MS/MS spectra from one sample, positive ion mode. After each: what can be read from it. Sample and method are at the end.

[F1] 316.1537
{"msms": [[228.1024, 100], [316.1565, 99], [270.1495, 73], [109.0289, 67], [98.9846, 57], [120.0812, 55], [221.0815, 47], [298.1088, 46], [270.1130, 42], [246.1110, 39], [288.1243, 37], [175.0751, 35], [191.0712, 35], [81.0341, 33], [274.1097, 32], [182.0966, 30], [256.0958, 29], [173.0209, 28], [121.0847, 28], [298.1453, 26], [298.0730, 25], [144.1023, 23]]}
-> Tentative composition C18H22NO4+. Eluted at 11.7 min.

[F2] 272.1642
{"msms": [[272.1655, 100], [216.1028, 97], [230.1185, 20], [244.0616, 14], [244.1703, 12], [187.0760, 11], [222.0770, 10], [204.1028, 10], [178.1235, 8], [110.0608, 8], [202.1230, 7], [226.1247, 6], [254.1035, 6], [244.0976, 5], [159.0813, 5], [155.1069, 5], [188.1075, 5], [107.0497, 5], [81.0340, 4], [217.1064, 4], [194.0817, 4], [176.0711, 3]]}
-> The ion is C17H22NO2+. Eluted at 11.8 min.

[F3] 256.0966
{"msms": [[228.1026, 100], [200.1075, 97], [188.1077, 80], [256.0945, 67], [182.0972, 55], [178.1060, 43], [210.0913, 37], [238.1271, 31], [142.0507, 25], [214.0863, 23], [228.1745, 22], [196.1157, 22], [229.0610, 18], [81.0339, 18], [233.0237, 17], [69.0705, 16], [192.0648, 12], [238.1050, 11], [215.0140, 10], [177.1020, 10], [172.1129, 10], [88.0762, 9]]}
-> The ion is C15H14NO3+. Eluted at 12.0 min.

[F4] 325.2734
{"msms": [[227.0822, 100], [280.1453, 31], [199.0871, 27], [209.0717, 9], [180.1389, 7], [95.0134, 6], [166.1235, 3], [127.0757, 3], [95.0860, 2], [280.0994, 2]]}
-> Not annotated. Eluted at 11.7 min.

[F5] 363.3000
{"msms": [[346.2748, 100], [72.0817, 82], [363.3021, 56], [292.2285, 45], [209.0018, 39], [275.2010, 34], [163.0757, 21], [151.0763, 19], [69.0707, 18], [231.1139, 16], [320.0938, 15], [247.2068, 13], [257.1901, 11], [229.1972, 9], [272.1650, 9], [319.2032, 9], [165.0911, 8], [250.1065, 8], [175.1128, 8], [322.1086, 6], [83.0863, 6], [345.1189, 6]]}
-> Ion C22H39N2O2+, likely [M+H]+ of C22H38N2O2; structure open. Eluted at 11.9 min.

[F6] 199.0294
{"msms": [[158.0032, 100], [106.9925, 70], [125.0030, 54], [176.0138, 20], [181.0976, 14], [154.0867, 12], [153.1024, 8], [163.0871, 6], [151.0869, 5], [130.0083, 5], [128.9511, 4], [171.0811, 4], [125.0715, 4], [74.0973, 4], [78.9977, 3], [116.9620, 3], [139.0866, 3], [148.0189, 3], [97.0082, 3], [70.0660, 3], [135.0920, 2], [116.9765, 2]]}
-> No confident match or formula. Eluted at 11.7 min.

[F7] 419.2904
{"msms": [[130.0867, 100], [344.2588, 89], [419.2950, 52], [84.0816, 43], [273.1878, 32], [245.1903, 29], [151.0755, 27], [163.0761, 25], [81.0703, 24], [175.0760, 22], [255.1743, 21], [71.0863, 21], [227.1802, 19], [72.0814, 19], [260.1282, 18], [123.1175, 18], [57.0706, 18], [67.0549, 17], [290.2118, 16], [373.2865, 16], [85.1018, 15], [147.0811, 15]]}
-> No confident match or formula. Eluted at 11.7 min.

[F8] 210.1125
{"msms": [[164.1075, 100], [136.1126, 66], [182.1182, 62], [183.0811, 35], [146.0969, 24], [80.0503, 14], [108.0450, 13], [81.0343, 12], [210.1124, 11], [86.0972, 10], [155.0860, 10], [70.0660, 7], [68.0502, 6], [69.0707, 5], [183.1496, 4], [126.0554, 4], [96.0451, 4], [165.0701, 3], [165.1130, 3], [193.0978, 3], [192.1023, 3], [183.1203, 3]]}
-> Ion C11H16NO3+, likely [M+H]+ of C11H15NO3; structure open. Likely class: Carboxylic acids and derivatives. Eluted at 11.8 min.
Candidates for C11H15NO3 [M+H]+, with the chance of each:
- 2-(2-formylpyrrol-1-yl)-4-methylpentanoic acid, CC(C)CC(C(=O)O)n1cccc1C=O (0.12)
- 2-(2-formylpyrrol-1-yl)-3-methylpentanoic acid, CCC(C)C(C(=O)O)n1cccc1C=O (0.12)
- 6-(5-formyl-1H-pyrrol-2-yl)hexanoic acid, O=Cc1ccc(CCCCCC(=O)O)[nH]1 (0.05)
- not listed (0.71)

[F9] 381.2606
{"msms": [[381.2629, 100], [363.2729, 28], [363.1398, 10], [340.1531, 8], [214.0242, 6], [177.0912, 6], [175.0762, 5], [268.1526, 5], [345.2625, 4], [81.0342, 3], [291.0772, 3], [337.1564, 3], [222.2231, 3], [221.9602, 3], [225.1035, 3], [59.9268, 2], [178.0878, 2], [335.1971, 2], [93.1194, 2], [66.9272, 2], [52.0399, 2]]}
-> No annotation. Eluted at 11.9 min.

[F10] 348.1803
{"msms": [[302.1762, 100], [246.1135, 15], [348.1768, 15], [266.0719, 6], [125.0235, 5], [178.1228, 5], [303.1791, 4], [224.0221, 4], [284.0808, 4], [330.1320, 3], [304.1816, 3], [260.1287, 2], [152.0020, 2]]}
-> Ion C19H26NO5+, likely [M+H]+ of C19H25NO5; structure open. Likely class: Carboxylic acids and derivatives. Eluted at 12.0 min.

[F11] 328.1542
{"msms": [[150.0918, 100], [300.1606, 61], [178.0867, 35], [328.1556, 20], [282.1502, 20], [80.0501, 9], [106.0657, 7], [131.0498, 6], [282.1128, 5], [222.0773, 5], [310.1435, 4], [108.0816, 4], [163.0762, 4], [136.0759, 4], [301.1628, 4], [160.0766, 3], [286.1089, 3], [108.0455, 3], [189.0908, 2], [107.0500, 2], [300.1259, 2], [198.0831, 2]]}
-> The ion is C19H22NO4+. Eluted at 12.0 min.

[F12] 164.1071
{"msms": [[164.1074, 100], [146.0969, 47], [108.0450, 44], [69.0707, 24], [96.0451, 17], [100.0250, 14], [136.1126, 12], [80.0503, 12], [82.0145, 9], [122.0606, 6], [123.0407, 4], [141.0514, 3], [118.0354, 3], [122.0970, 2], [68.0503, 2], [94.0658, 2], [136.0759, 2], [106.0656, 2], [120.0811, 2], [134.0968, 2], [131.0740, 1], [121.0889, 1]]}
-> The ion is C10H14NO+. Eluted at 11.9 min.

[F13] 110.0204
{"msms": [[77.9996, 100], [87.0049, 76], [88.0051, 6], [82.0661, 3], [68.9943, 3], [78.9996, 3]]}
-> No confident match or formula. Eluted at 11.9 min.

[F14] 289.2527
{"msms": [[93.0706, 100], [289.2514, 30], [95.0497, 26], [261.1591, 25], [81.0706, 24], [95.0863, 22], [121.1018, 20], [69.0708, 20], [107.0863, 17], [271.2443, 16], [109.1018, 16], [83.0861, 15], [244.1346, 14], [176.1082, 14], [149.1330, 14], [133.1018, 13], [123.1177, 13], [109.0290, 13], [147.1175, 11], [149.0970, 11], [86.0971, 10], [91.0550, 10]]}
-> The ion is best explained as C20H33O+. Eluted at 11.8 min.

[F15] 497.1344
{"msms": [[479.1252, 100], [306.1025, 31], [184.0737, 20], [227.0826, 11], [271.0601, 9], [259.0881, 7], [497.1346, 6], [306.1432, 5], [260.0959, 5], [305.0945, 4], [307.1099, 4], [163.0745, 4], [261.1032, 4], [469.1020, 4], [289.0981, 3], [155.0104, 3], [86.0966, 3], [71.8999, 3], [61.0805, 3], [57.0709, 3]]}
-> Formula only (level 4): C18H18F2N8O7, [M+H]+. Eluted at 11.7 min.

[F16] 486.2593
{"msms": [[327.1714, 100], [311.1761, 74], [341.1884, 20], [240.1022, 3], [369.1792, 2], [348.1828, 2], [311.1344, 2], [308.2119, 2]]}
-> No confident match or formula. Eluted at 11.8 min.

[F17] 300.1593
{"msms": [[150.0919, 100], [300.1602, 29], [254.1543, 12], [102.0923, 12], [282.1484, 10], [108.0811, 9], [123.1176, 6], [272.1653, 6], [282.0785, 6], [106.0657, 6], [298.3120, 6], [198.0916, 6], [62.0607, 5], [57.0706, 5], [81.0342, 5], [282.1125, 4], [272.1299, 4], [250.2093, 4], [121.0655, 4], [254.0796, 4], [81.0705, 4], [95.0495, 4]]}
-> The ion is C18H22NO3+. Eluted at 11.9 min.

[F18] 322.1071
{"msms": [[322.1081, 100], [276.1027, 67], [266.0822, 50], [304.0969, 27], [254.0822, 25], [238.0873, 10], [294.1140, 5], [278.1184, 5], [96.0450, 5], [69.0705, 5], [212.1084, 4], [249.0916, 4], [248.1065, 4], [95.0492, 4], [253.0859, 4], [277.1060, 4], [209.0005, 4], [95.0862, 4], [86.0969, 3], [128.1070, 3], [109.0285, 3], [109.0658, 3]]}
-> The ion is C19H16NO4+. Eluted at 11.9 min.

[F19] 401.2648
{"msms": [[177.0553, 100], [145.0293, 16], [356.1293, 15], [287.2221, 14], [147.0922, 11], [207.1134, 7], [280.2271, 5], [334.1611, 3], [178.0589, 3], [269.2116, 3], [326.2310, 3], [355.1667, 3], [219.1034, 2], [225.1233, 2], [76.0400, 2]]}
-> Unassigned. Eluted at 11.8 min.

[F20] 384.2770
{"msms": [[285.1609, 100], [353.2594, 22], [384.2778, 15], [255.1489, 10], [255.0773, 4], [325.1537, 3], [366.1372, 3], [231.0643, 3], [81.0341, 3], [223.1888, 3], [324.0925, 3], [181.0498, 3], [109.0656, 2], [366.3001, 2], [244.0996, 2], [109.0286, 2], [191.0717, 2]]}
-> Unknown. Eluted at 11.9 min.

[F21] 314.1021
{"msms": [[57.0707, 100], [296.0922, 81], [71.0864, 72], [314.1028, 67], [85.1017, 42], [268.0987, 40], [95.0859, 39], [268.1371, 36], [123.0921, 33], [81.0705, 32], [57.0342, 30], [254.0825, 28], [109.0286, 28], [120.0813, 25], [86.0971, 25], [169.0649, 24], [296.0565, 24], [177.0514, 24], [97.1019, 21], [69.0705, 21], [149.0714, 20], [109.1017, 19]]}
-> Tentative composition C17H16NO5+. Eluted at 11.9 min.

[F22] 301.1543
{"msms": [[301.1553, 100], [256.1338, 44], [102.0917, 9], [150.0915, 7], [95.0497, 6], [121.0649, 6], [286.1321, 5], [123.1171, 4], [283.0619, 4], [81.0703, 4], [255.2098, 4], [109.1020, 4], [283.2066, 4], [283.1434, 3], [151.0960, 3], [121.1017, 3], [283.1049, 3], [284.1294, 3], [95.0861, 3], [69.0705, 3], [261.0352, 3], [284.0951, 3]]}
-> The ion is C17H21N2O3+. Eluted at 11.9 min.

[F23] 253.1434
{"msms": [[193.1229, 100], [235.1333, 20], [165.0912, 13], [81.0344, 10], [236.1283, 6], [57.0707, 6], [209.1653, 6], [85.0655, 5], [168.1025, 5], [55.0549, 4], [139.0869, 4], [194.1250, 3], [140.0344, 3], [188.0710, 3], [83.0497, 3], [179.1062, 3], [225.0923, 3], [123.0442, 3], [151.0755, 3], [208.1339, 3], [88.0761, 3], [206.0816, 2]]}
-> Ion C14H21O4+, likely [M+H]+ of C14H20O4; structure open. Eluted at 11.9 min.

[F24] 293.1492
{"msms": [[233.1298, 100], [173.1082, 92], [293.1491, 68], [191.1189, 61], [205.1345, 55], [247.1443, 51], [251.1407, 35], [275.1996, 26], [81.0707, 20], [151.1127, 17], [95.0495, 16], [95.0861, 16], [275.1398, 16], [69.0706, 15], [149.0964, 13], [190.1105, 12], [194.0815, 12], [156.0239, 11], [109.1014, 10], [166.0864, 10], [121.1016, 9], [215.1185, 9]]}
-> Unknown. Eluted at 11.8 min.

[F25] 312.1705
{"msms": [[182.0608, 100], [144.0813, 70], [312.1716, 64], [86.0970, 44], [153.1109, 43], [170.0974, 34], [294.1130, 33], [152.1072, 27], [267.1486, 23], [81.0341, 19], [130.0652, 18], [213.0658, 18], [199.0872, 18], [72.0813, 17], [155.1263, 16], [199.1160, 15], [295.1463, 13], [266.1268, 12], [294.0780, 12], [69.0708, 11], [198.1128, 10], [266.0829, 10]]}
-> Tentative composition C18H22N3O2+. Eluted at 11.7 min.

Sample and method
Source given for the study: cereal vinegar sediment (food)
Instrument: Q Exactive HF-X
Run details: extract: 80% methanol; material: cereal vinegar sediment; method: positive mode, HSS T3, Q Exactive HF-X
Study: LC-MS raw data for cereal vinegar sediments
Keywords: cereal vinegar sediment, LC-MS
